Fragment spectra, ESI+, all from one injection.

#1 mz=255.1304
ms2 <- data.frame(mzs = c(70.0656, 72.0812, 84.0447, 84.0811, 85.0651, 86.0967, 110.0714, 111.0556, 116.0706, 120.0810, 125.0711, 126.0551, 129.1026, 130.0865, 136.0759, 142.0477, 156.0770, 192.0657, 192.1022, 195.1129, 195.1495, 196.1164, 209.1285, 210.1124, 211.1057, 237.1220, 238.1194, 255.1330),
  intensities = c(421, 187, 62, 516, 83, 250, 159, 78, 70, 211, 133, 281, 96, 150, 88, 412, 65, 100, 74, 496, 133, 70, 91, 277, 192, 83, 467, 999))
Fragments: 195.1129 C10H15N2O2+, 84.0811 C5H10N+. Ion C10H20N2NaO4+, likely [M+Na]+ of C10H20N2O4; structure open. Observed at 0.6 min.

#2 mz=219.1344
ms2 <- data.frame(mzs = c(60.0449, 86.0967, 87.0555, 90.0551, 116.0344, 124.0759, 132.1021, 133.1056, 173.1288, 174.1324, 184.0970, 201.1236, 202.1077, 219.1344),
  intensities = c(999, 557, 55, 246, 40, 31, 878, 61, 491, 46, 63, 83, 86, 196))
Neutral losses: C3H5NO2 (a serine residue) to 132.1021. Characteristic ions: 86.0967 leucine/isoleucine immonium. Level 2: Serylleucine | C9H18N2O4 | [M+H]+ | CC(C)CC(NC(=O)C(N)CO)C(=O)O Isomers are not excluded. Observed at 0.6 min.

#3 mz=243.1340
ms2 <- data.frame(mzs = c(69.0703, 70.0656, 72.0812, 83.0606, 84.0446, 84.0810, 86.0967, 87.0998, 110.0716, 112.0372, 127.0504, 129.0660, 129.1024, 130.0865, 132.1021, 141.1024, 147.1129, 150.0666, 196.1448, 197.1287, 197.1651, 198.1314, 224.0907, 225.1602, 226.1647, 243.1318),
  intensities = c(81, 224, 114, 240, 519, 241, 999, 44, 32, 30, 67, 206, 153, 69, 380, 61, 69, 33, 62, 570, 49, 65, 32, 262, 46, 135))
Fragment formulas: 197.1287 C10H17N2O2+, 132.1021 C6H14NO2+, 86.0967 C5H12N+, 84.0446 C4H6NO+. Composition C11H19N2O4+; not identified further. Observed at 0.6 min.

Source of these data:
Organism: Mus musculus
Instrument: QExactive
Run details: material: feces; time: 2 weeks; strain: DBA/2J
Data set: Mouse Paroxetine administration
